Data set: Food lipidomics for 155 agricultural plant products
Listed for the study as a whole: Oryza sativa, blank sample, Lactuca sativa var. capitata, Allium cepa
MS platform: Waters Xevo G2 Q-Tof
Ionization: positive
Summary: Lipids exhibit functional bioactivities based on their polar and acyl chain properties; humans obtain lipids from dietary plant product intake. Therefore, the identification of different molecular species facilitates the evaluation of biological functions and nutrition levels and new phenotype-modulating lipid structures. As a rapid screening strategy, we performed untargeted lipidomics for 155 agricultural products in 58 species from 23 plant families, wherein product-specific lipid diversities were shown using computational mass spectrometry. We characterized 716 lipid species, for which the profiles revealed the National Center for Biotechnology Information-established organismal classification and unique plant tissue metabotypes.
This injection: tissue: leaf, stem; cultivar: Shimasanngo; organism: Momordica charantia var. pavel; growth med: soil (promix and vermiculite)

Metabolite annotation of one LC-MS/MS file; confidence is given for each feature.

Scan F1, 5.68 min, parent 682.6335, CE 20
{(121.1012, 4.75) | (245.2270, 4.34) "C18H29+" | (262.2536, 40.45) "C18H32N+" | (263.2403, 10.18) | (280.2629, 38.89) "C18H34NO+" | (281.2659, 7.05) | (298.2741, 20.42) "C18H36NO2+" | (384.3838, 6.62) "C24H50NO2+" | (646.6141, 18.68) "C42H80NO3+" | (647.6081, 6.47) | (664.6207, 100.00) "C42H82NO4+" | (665.6222, 50.20) | (666.6249, 11.33) | (682.6331, 36.94) "C42H84NO5+ precursor"}
Best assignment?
C42H84NO5+; most likely C42H83NO5 as [M+H]+. No structure assigned. (p = 0.99)

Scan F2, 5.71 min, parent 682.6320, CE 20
{(245.2262, 6.11) "C18H29+" | (262.2521, 39.06) "C18H32N+" | (263.2395, 9.30) | (263.2600, 6.10) | (280.2628, 36.08) "C18H34NO+" | (281.2671, 5.77) | (298.2720, 16.09) | (384.3801, 6.60) | (646.6097, 21.74) "C42H80NO3+" | (647.6148, 8.28) | (664.6218, 100.00) "C42H82NO4+" | (665.6245, 49.19) | (666.6273, 13.82) | (682.6316, 38.65) "C42H84NO5+ precursor"}
Identity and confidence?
C42H84NO5+; most likely C42H83NO5 as [M+H]+. No structure assigned. Class: Sphingolipids. (p = 0.99)

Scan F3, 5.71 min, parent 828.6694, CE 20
{(127.0406, 24.29) | (137.1318, 44.26) "C10H17+" | (239.2331, 23.71) | (255.2108, 24.95) "C19H27+" | (383.2728, 25.20) "C29H35+" | (383.2912, 16.03) | (393.3515, 79.25) "C29H45+" | (394.3484, 21.96) "C28H44N+" | (401.2906, 100.00) "C22H41O6+" | (402.2895, 31.47) "C29H38O+•" | (685.6271, 15.45) "C49H81O+" | (686.5971, 33.94) "C48H78O2+•" | (686.6331, 23.52) "C41H84NO6+" | (687.6131, 18.03) "C41H83O7+"}
What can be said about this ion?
Ion formula C51H90NO7+; adduct and structure open. (p = 0.95)

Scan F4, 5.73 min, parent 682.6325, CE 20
{(262.2517, 40.33) "C18H32N+" | (263.2334, 4.36) | (263.2521, 13.48) | (280.2624, 39.84) "C18H34NO+" | (281.2676, 8.92) | (298.2713, 17.44) | (384.3831, 6.48) "C24H50NO2+" | (628.6037, 5.07) "C42H78NO2+" | (646.6125, 20.02) "C42H80NO3+" | (647.6193, 8.92) | (664.6224, 100.00) "C42H82NO4+" | (665.6258, 41.43) | (666.6280, 11.74) | (682.6346, 41.31) "C42H84NO5+ precursor"}
Best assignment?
C42H84NO5+; most likely C42H83NO5 as [M+H]+. No structure assigned. (p = 0.99)

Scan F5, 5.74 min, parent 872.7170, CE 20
{(262.2484, 13.81) | (280.2596, 16.81) | (533.2446, 12.59) | (533.2753, 8.78) | (534.2622, 7.74) | (592.2587, 7.29) | (593.2807, 31.47) | (674.6506, 13.60) | (692.6559, 72.36) "C44H86NO4+" | (693.6596, 38.99) | (710.6619, 100.00) "C44H88NO5+" | (711.6619, 30.93) "C48H87O3+" | (711.6904, 20.85) "C48H89NO2+•" | (712.6713, 12.44) "C48H88O3+•"}
Identity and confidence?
C50H98NO10+; most likely C50H97NO10 as [M+H]+. No structure assigned. (p = 0.96)

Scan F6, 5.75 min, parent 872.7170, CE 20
{(262.2524, 18.23) "C18H32N+" | (280.2632, 23.06) "C18H34NO+" | (281.2627, 6.43) | (298.2727, 10.78) "C18H36NO2+" | (533.2613, 7.52) | (593.2752, 20.12) | (594.2776, 11.67) | (674.6492, 15.08) | (692.6509, 89.75) | (693.6091, 6.78) | (693.6558, 50.73) "C48H85O2+" | (710.6642, 100.00) "C44H88NO5+" | (711.6699, 49.63) | (712.6614, 8.67) "C47H86NO3+"}
Best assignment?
C50H98NO10+; most likely C50H97NO10 as [M+H]+. No structure assigned. Class: Sphingolipids. (p = 0.97)

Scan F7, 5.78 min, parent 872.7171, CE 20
{(245.2277, 5.17) "C18H29+" | (262.2537, 22.20) "C18H32N+" | (280.2623, 24.07) "C18H34NO+" | (298.2792, 7.65) | (533.2505, 7.73) | (593.2723, 14.43) | (674.6406, 21.98) | (675.6451, 7.14) | (692.6535, 94.78) "C44H86NO4+" | (693.6567, 49.98) "C48H85O2+" | (694.6622, 8.56) | (710.6643, 100.00) "C44H88NO5+" | (711.6676, 60.89) "C48H87O3+" | (712.6739, 10.83)}
What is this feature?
C50H98NO10+; most likely C50H97NO10 as [M+H]+. No structure assigned. (p = 0.98)

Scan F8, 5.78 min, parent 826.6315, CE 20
{(109.1027, 2.88) | (121.1015, 2.20) | (685.6128, 100.00) "C45H81O4+" | (686.6132, 51.95) | (687.6185, 12.16) | (826.6353, 8.83) "C47H89NO8P+ precursor"}
What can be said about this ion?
Lipid: PE 42:3 (C47H88NO8P, [M+H]+).

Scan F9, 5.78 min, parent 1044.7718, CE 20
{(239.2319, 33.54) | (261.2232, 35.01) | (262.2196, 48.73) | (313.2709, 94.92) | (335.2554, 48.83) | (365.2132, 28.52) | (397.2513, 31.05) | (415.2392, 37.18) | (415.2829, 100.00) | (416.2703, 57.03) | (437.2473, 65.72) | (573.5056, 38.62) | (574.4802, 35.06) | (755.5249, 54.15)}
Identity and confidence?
No annotation.

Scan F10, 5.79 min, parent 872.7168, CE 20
{(262.2500, 20.97) | (280.2640, 21.06) "C18H34NO+" | (298.2775, 5.39) | (533.2568, 4.57) | (593.2631, 9.41) | (593.2831, 13.98) | (674.6481, 11.96) "C44H84NO3+" | (675.6479, 9.38) | (692.6569, 88.43) "C44H86NO4+" | (693.6599, 42.63) | (694.6671, 9.70) "C44H88NO4+" | (710.6655, 100.00) "C44H88NO5+" | (711.6692, 45.70) | (712.6690, 12.08)}
Annotation?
C50H98NO10+; most likely C50H97NO10 as [M+H]+. No structure assigned. (p = 0.97)

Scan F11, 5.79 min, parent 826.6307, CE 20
{(425.4034, 2.15) | (685.6129, 100.00) "C45H81O4+" | (686.6167, 50.34) | (687.6196, 15.44) | (826.6265, 7.11) "C47H89NO8P+ precursor"}
Identity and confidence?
Lipid: PE 42:3 (C47H88NO8P, [M+H]+). Only the total of carbons and double bonds is known.

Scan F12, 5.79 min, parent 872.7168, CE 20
{(262.2534, 13.43) "C18H32N+" | (263.2349, 5.80) | (280.2624, 23.14) "C18H34NO+" | (298.2722, 8.18) | (592.2652, 4.64) | (593.2682, 25.63) | (674.6359, 12.01) "C48H82O+•" | (675.6415, 8.22) "C48H83O+" | (692.6560, 75.93) "C44H86NO4+" | (693.6572, 36.28) | (694.6633, 10.36) | (710.6630, 100.00) "C44H88NO5+" | (711.6659, 50.83) "C48H87O3+" | (712.6725, 10.33) "C48H88O3+•"}
What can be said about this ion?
C50H98NO10+; most likely C50H97NO10 as [M+H]+. No structure assigned. (p = 0.98)

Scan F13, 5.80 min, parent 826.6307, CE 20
{(685.6116, 100.00) "C45H81O4+" | (686.6147, 46.26) | (687.5284, 2.16) | (687.6033, 5.88) "C41H84O5P+" | (687.6348, 4.37) | (826.6362, 7.51) "C47H89NO8P+ precursor"}
Identity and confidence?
PE 42:3, C47H88NO8P, [M+H]+; phosphatidylethanolamine by its class-specific fragments. Only the total of carbons and double bonds is known.

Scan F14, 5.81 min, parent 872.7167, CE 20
{(262.2519, 18.53) "C18H32N+" | (280.2641, 22.36) "C18H34NO+" | (298.2737, 8.66) "C18H36NO2+" | (533.2623, 11.25) | (592.2743, 6.95) | (593.2758, 22.95) | (594.2766, 8.39) | (674.6430, 16.89) "C44H84NO3+" | (675.6490, 6.82) | (692.6537, 90.04) "C44H86NO4+" | (693.6623, 45.19) | (710.6656, 100.00) "C44H88NO5+" | (711.6711, 54.25) | (712.6762, 6.88)}
Which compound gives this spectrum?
C50H98NO10+; most likely C50H97NO10 as [M+H]+. No structure assigned. (p = 0.97)

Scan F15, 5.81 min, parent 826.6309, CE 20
{(685.6121, 100.00) "C45H81O4+" | (686.6132, 44.09) | (687.6189, 14.25) | (687.7767, 2.43) | (826.6330, 3.39) "C47H89NO8P+ precursor"}
Best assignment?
Fragments are those of a phosphatidylethanolamine. Mass fits PE 42:3, C47H88NO8P, as [M+H]+.

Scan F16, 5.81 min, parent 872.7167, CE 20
{(262.2484, 20.08) | (280.2641, 24.79) "C18H34NO+" | (533.2573, 15.67) | (593.2861, 12.61) | (674.6389, 14.22) "C48H82O+•" | (675.6387, 11.95) | (686.6088, 10.53) | (692.6496, 73.00) "C48H84O2+•" | (692.6733, 36.87) "C48H86NO+" | (693.6532, 38.09) "C48H85O2+" | (694.6572, 9.84) | (710.6622, 100.00) "C44H88NO5+" | (711.6647, 53.12) "C48H87O3+" | (712.6689, 12.27)}
What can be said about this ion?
C50H98NO10+; most likely C50H97NO10 as [M+H]+. No structure assigned. (p = 0.96)

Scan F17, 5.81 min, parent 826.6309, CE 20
{(109.1005, 2.60) | (135.1181, 2.12) | (685.5051, 2.96) | (685.6109, 100.00) "C45H81O4+" | (686.6171, 71.73) "C45H82O4+•" | (687.6193, 14.69) | (688.6224, 2.00) | (826.6317, 6.57) "C47H89NO8P+ precursor"}
What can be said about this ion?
Lipid: PE 42:3 (C47H88NO8P, [M+H]+). Only the total of carbons and double bonds is known.

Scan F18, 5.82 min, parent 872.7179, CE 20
{(262.2549, 18.47) | (280.2632, 20.03) "C18H34NO+" | (533.2400, 9.42) | (593.2734, 36.13) | (594.2737, 11.91) | (675.6556, 11.38) | (686.6155, 8.95) | (687.6257, 8.83) | (692.6542, 85.60) "C44H86NO4+" | (693.6601, 41.16) | (694.6527, 15.03) "C47H84NO2+" | (710.6674, 100.00) "C44H88NO5+" | (711.6697, 46.97) | (712.6707, 12.78)}
Annotation?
C50H98NO10+; most likely C50H97NO10 as [M+H]+. No structure assigned. (p = 0.96)

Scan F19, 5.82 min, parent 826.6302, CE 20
{(161.1300, 2.26) | (685.6129, 100.00) "C45H81O4+" | (686.6122, 56.74) | (687.6212, 11.49) | (688.5900, 2.09)}
Identity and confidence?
Lipid: PE 42:3 (C47H88NO8P, [M+H]+). Only the total of carbons and double bonds is known.

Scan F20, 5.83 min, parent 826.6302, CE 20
{(121.0996, 2.34) | (304.2632, 2.00) | (685.6124, 100.00) "C45H81O4+" | (686.6138, 56.98) | (687.6156, 13.54)}
Which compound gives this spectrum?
PE 42:3, C47H88NO8P, [M+H]+; phosphatidylethanolamine by its class-specific fragments. Sum composition; the individual chains are not resolved.
